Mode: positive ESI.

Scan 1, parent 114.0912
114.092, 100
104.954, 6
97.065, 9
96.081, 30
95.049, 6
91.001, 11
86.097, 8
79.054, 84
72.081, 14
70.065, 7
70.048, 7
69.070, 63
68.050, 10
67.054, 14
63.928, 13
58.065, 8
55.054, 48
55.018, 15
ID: Composition C6H12NO+; not identified further. Observed at 934 s.
Peak assignments: m/z 55.018 C3H3O+ (loss of C3H9N); m/z 55.054 C4H7+ (loss of C2H5NO); m/z 58.065 C3H8N+ (loss of C3H4O); m/z 67.054 C5H7+ (loss of CH5NO); m/z 68.050 C4H6N+ (loss of C2H6O); m/z 69.070 C5H9+ (loss of CH3NO); m/z 70.065 C4H8N+ (loss of C2H4O); m/z 72.081 C4H10N+ (loss of C2H2O); m/z 79.054 C6H7+ (loss of H2O + NH3); m/z 86.097 C5H12N+ (loss of CO); m/z 96.081 C6H10N+ (loss of H2O); m/z 97.065 C6H9O+ (loss of NH3); m/z 114.092 C6H12NO+ precursor

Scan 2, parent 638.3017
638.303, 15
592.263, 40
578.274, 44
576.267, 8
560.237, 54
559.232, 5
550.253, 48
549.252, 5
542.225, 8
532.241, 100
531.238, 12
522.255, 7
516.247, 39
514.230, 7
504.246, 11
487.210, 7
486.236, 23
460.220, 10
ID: Unknown. Observed at 935 s.

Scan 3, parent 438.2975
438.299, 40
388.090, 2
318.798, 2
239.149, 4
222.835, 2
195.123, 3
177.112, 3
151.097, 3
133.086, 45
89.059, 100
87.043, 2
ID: Likely formula C26H41NO3 ([M+Na]+, ion C26H41NNaO3+). This ion alone may not settle the call. Observed at 935 s.

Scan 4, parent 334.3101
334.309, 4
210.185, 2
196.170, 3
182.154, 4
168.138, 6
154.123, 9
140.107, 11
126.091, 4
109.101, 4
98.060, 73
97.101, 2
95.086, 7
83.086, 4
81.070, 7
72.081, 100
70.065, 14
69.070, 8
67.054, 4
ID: Composition C22H40NO+; not identified further. Class: Pyrrolidines. Observed at 936 s.
Peak assignments: m/z 69.070 C5H9+; m/z 70.065 C4H8N+; m/z 72.081 C4H10N+; m/z 81.070 C6H9+; m/z 83.086 C6H11+; m/z 95.086 C7H11+; m/z 98.060 C5H8NO+; m/z 140.107 C8H14NO+; m/z 154.123 C9H16NO+; m/z 168.138 C10H18NO+; m/z 182.154 C11H20NO+; m/z 334.309 C22H40NO+ precursor

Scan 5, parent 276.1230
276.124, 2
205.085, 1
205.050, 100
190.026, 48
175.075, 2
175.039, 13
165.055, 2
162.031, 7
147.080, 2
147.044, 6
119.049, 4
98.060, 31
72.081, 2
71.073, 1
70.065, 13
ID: Likely formula C15H17NO4 ([M+H]+, ion C15H18NO4+). Observed at 937 s.
Possible structures for C15H17NO4 [M+H]+ (probability): COc1cc2c(cc1C=CC(=O)N1CCCC1)OCO2 (49%); COc1cc(C=CC(=O)N2CCCC2)cc2c1OCO2 (5%); other (46%)
Peak assignments: m/z 70.065 C4H8N+; m/z 98.060 C5H8NO+; m/z 119.049 C8H7O+; m/z 147.044 C9H7O2+; m/z 175.039 C10H7O3+; m/z 190.026 C10H6O4+•; m/z 205.050 C11H9O4+ (loss of C4H9N); m/z 276.124 C15H18NO4+ precursor

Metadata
Source: Piper
Mass spectrometer: Orbitrap ID-X
Preparation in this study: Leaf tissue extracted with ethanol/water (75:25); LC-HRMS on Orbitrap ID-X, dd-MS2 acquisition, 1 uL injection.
Sample: method: LC-HRMS Orbitrap ID-X, dd-MS2, 1 uL injection; extract: ethanol/water 75:25; material: leaf
Data set: Piper Plants LC-HRMS Screening
MassIVE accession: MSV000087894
